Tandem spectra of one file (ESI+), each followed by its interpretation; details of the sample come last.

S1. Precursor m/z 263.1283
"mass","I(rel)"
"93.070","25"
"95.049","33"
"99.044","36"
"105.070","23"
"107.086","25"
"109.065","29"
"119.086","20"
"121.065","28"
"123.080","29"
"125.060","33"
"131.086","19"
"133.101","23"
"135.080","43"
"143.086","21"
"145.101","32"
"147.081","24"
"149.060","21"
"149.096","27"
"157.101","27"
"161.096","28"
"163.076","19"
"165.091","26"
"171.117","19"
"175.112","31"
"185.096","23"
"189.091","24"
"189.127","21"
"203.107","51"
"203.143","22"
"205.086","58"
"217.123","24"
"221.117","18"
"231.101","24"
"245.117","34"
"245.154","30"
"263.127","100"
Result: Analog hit: artemisinin | CC1CCC2C(C)C(=O)OC3OC4(C)CCC1C32OO4 | [M+H-H2O]+ | delta -2.0157 | -H2. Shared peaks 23, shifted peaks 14. That gives C15H19O4+. The scaffold is a hypothesis. It comes off at 460 s.
Assigned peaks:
263.127 precursor
245.117 C15H17O3+
217.123 C14H17O2+
205.086 C12H13O3+
203.107 C13H15O2+
189.127 C13H17O+
189.091 C12H13O2+
185.096 C13H13O+
175.112 C12H15O+
171.117 C13H15+
163.076 C10H11O2+
161.096 C11H13O+
157.101 C12H13+
149.060 C9H9O2+
147.081 C10H11O+
143.086 C11H11+
131.086 C10H11+
119.086 C9H11+
109.065 C7H9O+
107.086 C8H11+
105.070 C8H9+
99.044 C5H7O2+
95.049 C6H7O+
93.070 C7H9+

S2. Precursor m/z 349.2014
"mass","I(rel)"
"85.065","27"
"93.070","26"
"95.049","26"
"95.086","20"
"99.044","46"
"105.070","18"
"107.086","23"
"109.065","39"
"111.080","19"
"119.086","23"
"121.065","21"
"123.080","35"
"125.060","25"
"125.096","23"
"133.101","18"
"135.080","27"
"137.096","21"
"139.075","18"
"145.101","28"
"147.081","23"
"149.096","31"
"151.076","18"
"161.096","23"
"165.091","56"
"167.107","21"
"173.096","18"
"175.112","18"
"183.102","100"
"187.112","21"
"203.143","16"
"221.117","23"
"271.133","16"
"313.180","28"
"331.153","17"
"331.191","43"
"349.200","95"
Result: Ion formula C20H29O5+; adduct and structure open. Estimated probability 0.99. It comes off at 461 s.
Assigned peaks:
349.200 precursor
331.191 C20H27O4+
313.180 C20H25O3+
271.133 C17H19O3+
221.117 C13H17O3+
203.143 C14H19O+
187.112 C13H15O+
183.102 C10H15O3+
175.112 C12H15O+
173.096 C12H13O+
167.107 C10H15O2+
161.096 C11H13O+
151.076 C9H11O2+
147.081 C10H11O+
139.075 C8H11O2+
137.096 C9H13O+
125.096 C8H13O+
119.086 C9H11+
111.080 C7H11O+
109.065 C7H9O+
107.086 C8H11+
105.070 C8H9+
99.044 C5H7O2+
95.086 C7H11+
95.049 C6H7O+
93.070 C7H9+
85.065 C5H9O+

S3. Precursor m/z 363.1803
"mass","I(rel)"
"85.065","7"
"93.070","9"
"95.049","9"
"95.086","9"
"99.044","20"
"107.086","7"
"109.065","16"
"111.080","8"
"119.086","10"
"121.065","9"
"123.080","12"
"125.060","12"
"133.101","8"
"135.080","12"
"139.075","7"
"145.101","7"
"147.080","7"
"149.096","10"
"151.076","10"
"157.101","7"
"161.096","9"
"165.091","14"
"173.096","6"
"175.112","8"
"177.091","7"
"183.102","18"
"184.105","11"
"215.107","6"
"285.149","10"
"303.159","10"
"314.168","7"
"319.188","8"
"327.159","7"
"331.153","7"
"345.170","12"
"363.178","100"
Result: No annotation. It comes off at 461 s.

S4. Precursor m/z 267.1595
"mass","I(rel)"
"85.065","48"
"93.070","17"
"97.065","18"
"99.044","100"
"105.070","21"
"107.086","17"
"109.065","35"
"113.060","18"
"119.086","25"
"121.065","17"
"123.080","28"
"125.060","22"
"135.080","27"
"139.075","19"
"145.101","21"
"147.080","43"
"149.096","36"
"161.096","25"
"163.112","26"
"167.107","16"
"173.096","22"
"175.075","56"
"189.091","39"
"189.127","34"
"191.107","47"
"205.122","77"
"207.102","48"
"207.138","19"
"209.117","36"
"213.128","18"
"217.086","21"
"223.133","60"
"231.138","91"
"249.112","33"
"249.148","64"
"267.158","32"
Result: Ion formula C15H23O4+; adduct and structure open. Estimated probability 1.00. It comes off at 461 s.
Assigned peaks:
267.158 precursor
249.148 C15H21O3+
231.138 C15H19O2+
223.133 C13H19O3+
213.128 C15H17O+
209.117 C12H17O3+
207.138 C13H19O2+
207.102 C12H15O3+
205.122 C13H17O2+
191.107 C12H15O2+
189.127 C13H17O+
189.091 C12H13O2+
173.096 C12H13O+
167.107 C10H15O2+
163.112 C11H15O+
161.096 C11H13O+
147.080 C10H11O+
139.075 C8H11O2+
119.086 C9H11+
113.060 C6H9O2+
109.065 C7H9O+
107.086 C8H11+
105.070 C8H9+
99.044 C5H7O2+
97.065 C6H9O+
93.070 C7H9+
85.065 C5H9O+

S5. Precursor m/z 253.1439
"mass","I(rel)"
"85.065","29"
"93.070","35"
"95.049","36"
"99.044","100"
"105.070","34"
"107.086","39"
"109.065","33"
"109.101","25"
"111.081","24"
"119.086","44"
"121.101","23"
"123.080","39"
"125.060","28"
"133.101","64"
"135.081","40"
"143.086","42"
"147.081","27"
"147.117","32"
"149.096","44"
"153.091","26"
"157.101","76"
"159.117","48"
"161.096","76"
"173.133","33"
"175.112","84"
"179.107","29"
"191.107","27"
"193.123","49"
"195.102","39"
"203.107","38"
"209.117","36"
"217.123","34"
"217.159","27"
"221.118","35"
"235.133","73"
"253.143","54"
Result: Ion formula C14H21O4+; adduct and structure open. Estimated probability 1.00. It comes off at 462 s.
Assigned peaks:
253.143 precursor
235.133 C14H19O3+
221.118 C13H17O3+
217.123 C14H17O2+
209.117 C12H17O3+
203.107 C13H15O2+
195.102 C11H15O3+
193.123 C12H17O2+
191.107 C12H15O2+
179.107 C11H15O2+
175.112 C12H15O+
173.133 C13H17+
161.096 C11H13O+
159.117 C12H15+
157.101 C12H13+
153.091 C9H13O2+
147.117 C11H15+
147.081 C10H11O+
143.086 C11H11+
119.086 C9H11+
111.081 C7H11O+
109.101 C8H13+
109.065 C7H9O+
107.086 C8H11+
105.070 C8H9+
99.044 C5H7O2+
95.049 C6H7O+
93.070 C7H9+
85.065 C5H9O+

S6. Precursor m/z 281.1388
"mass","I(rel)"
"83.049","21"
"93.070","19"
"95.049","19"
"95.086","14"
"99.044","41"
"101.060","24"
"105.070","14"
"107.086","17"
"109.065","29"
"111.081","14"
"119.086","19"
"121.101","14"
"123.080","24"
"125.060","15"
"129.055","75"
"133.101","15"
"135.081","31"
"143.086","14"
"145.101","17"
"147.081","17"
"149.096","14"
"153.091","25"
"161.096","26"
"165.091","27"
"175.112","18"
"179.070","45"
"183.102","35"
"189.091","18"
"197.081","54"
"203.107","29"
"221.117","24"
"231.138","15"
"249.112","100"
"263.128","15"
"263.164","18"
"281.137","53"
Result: Ion formula C15H21O5+; adduct and structure open. Estimated probability 0.99. It comes off at 462 s.
Assigned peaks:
281.137 precursor
263.128 C15H19O4+
249.112 C14H17O4+
221.117 C13H17O3+
203.107 C13H15O2+
197.081 C10H13O4+
189.091 C12H13O2+
183.102 C10H15O3+
179.070 C10H11O3+
175.112 C12H15O+
161.096 C11H13O+
153.091 C9H13O2+
147.081 C10H11O+
143.086 C11H11+
129.055 C6H9O3+
119.086 C9H11+
111.081 C7H11O+
109.065 C7H9O+
107.086 C8H11+
105.070 C8H9+
101.060 C5H9O2+
99.044 C5H7O2+
95.086 C7H11+
95.049 C6H7O+
93.070 C7H9+
83.049 C5H7O+

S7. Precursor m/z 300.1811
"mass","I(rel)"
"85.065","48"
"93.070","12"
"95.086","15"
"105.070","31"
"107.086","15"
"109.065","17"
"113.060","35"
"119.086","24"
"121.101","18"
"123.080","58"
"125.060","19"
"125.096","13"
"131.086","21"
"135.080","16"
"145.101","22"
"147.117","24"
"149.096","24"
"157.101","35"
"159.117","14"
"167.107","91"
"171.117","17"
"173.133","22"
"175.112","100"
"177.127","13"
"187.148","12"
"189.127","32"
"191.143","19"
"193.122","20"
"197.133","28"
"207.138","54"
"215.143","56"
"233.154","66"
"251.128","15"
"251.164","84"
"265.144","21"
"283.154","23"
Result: Best ion formula, uncertain: C15H26NO5+. Estimated probability 0.81. It comes off at 463 s.
Assigned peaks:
283.154 C15H23O5+
265.144 C15H21O4+
251.128 C14H19O4+
207.138 C13H19O2+
193.122 C12H17O2+
191.143 C13H19O+
189.127 C13H17O+
187.148 C14H19+
177.127 C12H17O+
175.112 C12H15O+
173.133 C13H17+
171.117 C13H15+
167.107 C10H15O2+
159.117 C12H15+
157.101 C12H13+
147.117 C11H15+
131.086 C10H11+
125.096 C8H13O+
119.086 C9H11+
113.060 C6H9O2+
109.065 C7H9O+
107.086 C8H11+
105.070 C8H9+
95.086 C7H11+
93.070 C7H9+
85.065 C5H9O+

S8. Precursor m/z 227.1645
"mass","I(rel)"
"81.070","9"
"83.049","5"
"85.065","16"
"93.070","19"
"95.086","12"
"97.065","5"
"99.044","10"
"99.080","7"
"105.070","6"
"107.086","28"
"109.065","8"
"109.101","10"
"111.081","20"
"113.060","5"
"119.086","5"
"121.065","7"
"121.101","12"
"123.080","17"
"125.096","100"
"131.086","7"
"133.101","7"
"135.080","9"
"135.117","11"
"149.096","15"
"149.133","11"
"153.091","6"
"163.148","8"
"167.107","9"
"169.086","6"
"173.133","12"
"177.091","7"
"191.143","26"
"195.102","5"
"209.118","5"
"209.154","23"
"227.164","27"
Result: Ion formula C13H23O3+; adduct and structure open. Estimated probability 1.00. It comes off at 464 s.
Assigned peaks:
227.164 precursor
209.154 C13H21O2+
191.143 C13H19O+
173.133 C13H17+
169.086 C9H13O3+
167.107 C10H15O2+
163.148 C12H19+
153.091 C9H13O2+
149.133 C11H17+
135.117 C10H15+
131.086 C10H11+
125.096 C8H13O+
119.086 C9H11+
113.060 C6H9O2+
111.081 C7H11O+
109.101 C8H13+
109.065 C7H9O+
107.086 C8H11+
105.070 C8H9+
99.080 C6H11O+
99.044 C5H7O2+
97.065 C6H9O+
95.086 C7H11+
93.070 C7H9+
85.065 C5H9O+
83.049 C5H7O+
81.070 C6H9+

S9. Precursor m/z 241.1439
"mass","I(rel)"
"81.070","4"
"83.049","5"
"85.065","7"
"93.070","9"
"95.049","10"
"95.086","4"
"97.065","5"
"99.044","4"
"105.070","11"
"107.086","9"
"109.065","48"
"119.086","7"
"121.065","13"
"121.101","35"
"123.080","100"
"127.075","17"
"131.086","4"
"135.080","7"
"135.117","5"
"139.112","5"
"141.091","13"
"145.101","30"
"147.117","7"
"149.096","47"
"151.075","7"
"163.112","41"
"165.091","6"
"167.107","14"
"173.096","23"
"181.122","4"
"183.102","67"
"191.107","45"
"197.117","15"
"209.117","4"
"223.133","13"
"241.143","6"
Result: Ion formula C13H21O4+; adduct and structure open. Estimated probability 1.00. It comes off at 464 s.
Assigned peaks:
241.143 precursor
223.133 C13H19O3+
197.117 C11H17O3+
191.107 C12H15O2+
183.102 C10H15O3+
173.096 C12H13O+
167.107 C10H15O2+
163.112 C11H15O+
151.075 C9H11O2+
147.117 C11H15+
141.091 C8H13O2+
139.112 C9H15O+
135.117 C10H15+
131.086 C10H11+
127.075 C7H11O2+
119.086 C9H11+
109.065 C7H9O+
107.086 C8H11+
105.070 C8H9+
99.044 C5H7O2+
97.065 C6H9O+
95.049 C6H7O+
93.070 C7H9+
85.065 C5H9O+
83.049 C5H7O+
81.070 C6H9+

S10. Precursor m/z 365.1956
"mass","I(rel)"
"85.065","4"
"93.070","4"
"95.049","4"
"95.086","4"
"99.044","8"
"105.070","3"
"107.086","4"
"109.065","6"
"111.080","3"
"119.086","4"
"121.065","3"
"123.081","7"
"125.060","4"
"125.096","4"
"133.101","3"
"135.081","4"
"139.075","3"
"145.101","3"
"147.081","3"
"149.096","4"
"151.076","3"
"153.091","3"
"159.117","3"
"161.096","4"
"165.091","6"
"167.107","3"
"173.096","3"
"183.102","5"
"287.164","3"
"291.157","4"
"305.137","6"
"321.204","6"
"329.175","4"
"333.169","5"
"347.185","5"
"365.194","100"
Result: Ion formula C20H29O6+; adduct and structure open. Estimated probability 0.99. It comes off at 464 s.
Assigned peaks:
365.194 precursor
347.185 C20H27O5+
333.169 C19H25O5+
329.175 C20H25O4+
287.164 C18H23O3+
183.102 C10H15O3+
173.096 C12H13O+
167.107 C10H15O2+
161.096 C11H13O+
159.117 C12H15+
153.091 C9H13O2+
151.076 C9H11O2+
147.081 C10H11O+
139.075 C8H11O2+
125.096 C8H13O+
119.086 C9H11+
111.080 C7H11O+
109.065 C7H9O+
107.086 C8H11+
105.070 C8H9+
99.044 C5H7O2+
95.086 C7H11+
95.049 C6H7O+
93.070 C7H9+
85.065 C5H9O+

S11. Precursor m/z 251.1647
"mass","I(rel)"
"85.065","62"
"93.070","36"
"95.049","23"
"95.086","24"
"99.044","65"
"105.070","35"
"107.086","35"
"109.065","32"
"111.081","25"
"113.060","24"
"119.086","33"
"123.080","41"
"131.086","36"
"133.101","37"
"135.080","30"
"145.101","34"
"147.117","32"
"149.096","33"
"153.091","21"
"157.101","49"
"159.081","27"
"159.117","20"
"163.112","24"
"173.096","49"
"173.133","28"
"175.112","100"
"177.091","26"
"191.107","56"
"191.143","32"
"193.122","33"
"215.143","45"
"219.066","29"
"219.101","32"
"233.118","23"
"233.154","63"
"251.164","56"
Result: Ion formula C15H23O3+; adduct and structure open. Estimated probability 1.00. It comes off at 465 s.
Assigned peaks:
251.164 precursor
233.154 C15H21O2+
215.143 C15H19O+
193.122 C12H17O2+
191.143 C13H19O+
191.107 C12H15O2+
177.091 C11H13O2+
175.112 C12H15O+
173.133 C13H17+
173.096 C12H13O+
163.112 C11H15O+
159.117 C12H15+
157.101 C12H13+
153.091 C9H13O2+
147.117 C11H15+
131.086 C10H11+
119.086 C9H11+
113.060 C6H9O2+
111.081 C7H11O+
109.065 C7H9O+
107.086 C8H11+
105.070 C8H9+
99.044 C5H7O2+
95.086 C7H11+
95.049 C6H7O+
93.070 C7H9+
85.065 C5H9O+

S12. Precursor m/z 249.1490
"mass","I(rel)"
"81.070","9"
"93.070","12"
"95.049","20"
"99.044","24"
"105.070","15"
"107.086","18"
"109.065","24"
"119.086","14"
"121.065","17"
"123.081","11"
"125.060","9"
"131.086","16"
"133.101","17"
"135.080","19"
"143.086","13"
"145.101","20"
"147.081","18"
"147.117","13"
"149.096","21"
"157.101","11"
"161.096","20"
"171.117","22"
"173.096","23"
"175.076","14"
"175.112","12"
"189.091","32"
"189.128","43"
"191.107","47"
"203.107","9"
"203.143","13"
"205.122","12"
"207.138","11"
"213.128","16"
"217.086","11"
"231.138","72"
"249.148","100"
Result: Ion formula C15H21O3+; adduct and structure open. Estimated probability 1.00. It comes off at 465 s.
Assigned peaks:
249.148 precursor
231.138 C15H19O2+
213.128 C15H17O+
207.138 C13H19O2+
205.122 C13H17O2+
203.143 C14H19O+
203.107 C13H15O2+
191.107 C12H15O2+
189.128 C13H17O+
189.091 C12H13O2+
175.112 C12H15O+
175.076 C11H11O2+
173.096 C12H13O+
171.117 C13H15+
161.096 C11H13O+
157.101 C12H13+
147.117 C11H15+
147.081 C10H11O+
143.086 C11H11+
131.086 C10H11+
119.086 C9H11+
109.065 C7H9O+
107.086 C8H11+
105.070 C8H9+
99.044 C5H7O2+
95.049 C6H7O+
93.070 C7H9+
81.070 C6H9+

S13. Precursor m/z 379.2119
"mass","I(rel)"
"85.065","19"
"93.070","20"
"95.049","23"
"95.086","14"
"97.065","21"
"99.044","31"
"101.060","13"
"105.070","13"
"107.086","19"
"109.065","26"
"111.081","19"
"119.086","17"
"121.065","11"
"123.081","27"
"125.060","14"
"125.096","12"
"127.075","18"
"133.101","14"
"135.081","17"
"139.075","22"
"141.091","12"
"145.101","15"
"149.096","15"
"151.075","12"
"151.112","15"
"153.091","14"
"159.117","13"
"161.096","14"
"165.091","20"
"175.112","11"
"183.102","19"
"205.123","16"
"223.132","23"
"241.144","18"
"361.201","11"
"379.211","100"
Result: Likely formula C21H30O6 ([M+H]+, ion C21H31O6+). Estimated probability 0.80. It comes off at 466 s.
Assigned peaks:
379.211 precursor
361.201 C21H29O5+
241.144 C13H21O4+
223.132 C13H19O3+
205.123 C13H17O2+
183.102 C10H15O3+
175.112 C12H15O+
161.096 C11H13O+
159.117 C12H15+
153.091 C9H13O2+
151.112 C10H15O+
151.075 C9H11O2+
141.091 C8H13O2+
139.075 C8H11O2+
127.075 C7H11O2+
125.096 C8H13O+
119.086 C9H11+
111.081 C7H11O+
109.065 C7H9O+
107.086 C8H11+
105.070 C8H9+
101.060 C5H9O2+
99.044 C5H7O2+
97.065 C6H9O+
95.086 C7H11+
95.049 C6H7O+
93.070 C7H9+
85.065 C5H9O+

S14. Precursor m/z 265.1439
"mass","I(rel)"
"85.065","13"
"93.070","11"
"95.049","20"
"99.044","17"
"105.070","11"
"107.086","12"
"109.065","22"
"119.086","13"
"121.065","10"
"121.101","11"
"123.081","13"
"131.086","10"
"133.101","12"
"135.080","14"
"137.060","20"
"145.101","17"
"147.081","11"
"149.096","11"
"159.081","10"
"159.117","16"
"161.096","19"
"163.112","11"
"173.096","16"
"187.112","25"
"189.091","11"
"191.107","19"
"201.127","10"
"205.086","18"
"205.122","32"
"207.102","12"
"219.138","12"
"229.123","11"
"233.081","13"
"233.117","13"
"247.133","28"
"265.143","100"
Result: Ion formula C15H21O4+; adduct and structure open. Estimated probability 1.00. It comes off at 466 s.
Assigned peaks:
265.143 precursor
247.133 C15H19O3+
233.117 C14H17O3+
229.123 C15H17O2+
219.138 C14H19O2+
207.102 C12H15O3+
205.122 C13H17O2+
205.086 C12H13O3+
201.127 C14H17O+
191.107 C12H15O2+
189.091 C12H13O2+
187.112 C13H15O+
173.096 C12H13O+
163.112 C11H15O+
161.096 C11H13O+
159.117 C12H15+
159.081 C11H11O+
147.081 C10H11O+
137.060 C8H9O2+
131.086 C10H11+
119.086 C9H11+
109.065 C7H9O+
107.086 C8H11+
105.070 C8H9+
99.044 C5H7O2+
95.049 C6H7O+
93.070 C7H9+
85.065 C5H9O+

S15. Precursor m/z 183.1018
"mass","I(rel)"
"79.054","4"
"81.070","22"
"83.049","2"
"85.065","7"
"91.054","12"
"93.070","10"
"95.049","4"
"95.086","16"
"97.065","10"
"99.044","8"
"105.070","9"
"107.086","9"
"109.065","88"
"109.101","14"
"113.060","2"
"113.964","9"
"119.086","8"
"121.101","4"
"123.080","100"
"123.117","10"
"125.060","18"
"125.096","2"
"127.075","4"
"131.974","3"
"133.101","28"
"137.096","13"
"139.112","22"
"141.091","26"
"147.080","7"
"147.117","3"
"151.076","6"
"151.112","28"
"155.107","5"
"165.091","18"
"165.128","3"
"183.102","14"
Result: Ion formula C10H15O3+; adduct and structure open. Estimated probability 0.99. It comes off at 467 s.
Assigned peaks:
183.102 precursor
155.107 C9H15O2+
151.076 C9H11O2+
147.080 C10H11O+
141.091 C8H13O2+
139.112 C9H15O+
137.096 C9H13O+
119.086 C9H11+
109.101 C8H13+
109.065 C7H9O+
107.086 C8H11+
105.070 C8H9+
99.044 C5H7O2+
97.065 C6H9O+
95.086 C7H11+
95.049 C6H7O+
93.070 C7H9+
91.054 C7H7+
85.065 C5H9O+
81.070 C6H9+
79.054 C6H7+

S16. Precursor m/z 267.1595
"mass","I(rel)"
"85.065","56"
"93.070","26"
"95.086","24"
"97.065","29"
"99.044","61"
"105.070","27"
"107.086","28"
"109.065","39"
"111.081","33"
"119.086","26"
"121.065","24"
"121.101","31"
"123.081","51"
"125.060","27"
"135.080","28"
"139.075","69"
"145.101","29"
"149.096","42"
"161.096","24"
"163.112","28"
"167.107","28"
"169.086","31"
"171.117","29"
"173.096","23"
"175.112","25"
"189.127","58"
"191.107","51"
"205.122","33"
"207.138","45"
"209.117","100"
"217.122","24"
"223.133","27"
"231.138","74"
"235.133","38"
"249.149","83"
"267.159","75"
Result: Ion formula C15H23O4+; adduct and structure open. Estimated probability 1.00. It comes off at 467 s.
Assigned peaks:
267.159 precursor
249.149 C15H21O3+
235.133 C14H19O3+
231.138 C15H19O2+
223.133 C13H19O3+
217.122 C14H17O2+
209.117 C12H17O3+
207.138 C13H19O2+
205.122 C13H17O2+
191.107 C12H15O2+
189.127 C13H17O+
175.112 C12H15O+
173.096 C12H13O+
171.117 C13H15+
169.086 C9H13O3+
167.107 C10H15O2+
163.112 C11H15O+
161.096 C11H13O+
139.075 C8H11O2+
119.086 C9H11+
111.081 C7H11O+
109.065 C7H9O+
107.086 C8H11+
105.070 C8H9+
99.044 C5H7O2+
97.065 C6H9O+
95.086 C7H11+
93.070 C7H9+
85.065 C5H9O+

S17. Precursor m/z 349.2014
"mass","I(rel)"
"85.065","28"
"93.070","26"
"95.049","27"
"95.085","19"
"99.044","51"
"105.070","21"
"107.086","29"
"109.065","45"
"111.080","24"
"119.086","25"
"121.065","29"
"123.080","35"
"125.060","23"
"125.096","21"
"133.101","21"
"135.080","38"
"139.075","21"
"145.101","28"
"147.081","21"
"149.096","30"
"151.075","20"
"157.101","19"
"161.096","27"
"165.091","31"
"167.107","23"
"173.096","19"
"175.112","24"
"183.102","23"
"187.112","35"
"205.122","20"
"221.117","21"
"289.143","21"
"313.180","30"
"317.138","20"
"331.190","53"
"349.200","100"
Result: Ion formula C20H29O5+; adduct and structure open. Estimated probability 0.99. It comes off at 468 s.
Assigned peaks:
349.200 precursor
331.190 C20H27O4+
313.180 C20H25O3+
289.143 C17H21O4+
221.117 C13H17O3+
205.122 C13H17O2+
187.112 C13H15O+
183.102 C10H15O3+
175.112 C12H15O+
173.096 C12H13O+
167.107 C10H15O2+
161.096 C11H13O+
157.101 C12H13+
151.075 C9H11O2+
147.081 C10H11O+
139.075 C8H11O2+
125.096 C8H13O+
119.086 C9H11+
111.080 C7H11O+
109.065 C7H9O+
107.086 C8H11+
105.070 C8H9+
99.044 C5H7O2+
95.085 C7H11+
95.049 C6H7O+
93.070 C7H9+
85.065 C5H9O+

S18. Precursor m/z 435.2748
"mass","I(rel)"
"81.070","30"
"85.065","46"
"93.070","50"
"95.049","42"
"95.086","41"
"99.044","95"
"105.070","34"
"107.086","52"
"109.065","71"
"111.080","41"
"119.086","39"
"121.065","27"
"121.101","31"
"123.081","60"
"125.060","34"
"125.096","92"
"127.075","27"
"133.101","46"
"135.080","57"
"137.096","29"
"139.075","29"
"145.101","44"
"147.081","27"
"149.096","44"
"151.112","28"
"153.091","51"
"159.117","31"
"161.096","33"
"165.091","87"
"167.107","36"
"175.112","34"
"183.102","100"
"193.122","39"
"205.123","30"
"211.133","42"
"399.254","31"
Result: Ion formula C25H39O6+; adduct and structure open. Estimated probability 0.99. It comes off at 468 s.
Assigned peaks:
399.254 C25H35O4+
211.133 C12H19O3+
205.123 C13H17O2+
193.122 C12H17O2+
183.102 C10H15O3+
175.112 C12H15O+
167.107 C10H15O2+
161.096 C11H13O+
159.117 C12H15+
153.091 C9H13O2+
151.112 C10H15O+
147.081 C10H11O+
139.075 C8H11O2+
137.096 C9H13O+
127.075 C7H11O2+
125.096 C8H13O+
119.086 C9H11+
111.080 C7H11O+
109.065 C7H9O+
107.086 C8H11+
105.070 C8H9+
99.044 C5H7O2+
95.086 C7H11+
95.049 C6H7O+
93.070 C7H9+
85.065 C5H9O+
81.070 C6H9+

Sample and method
Source given for the study: environmental samples
Instrument: Q Exactive
Preparation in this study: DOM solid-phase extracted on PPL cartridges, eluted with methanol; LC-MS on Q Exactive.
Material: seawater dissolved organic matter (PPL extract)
Extract: PPL solid-phase extraction, methanol
Setting: water depth 150 m
Project: DOM - Patagonia Fjord
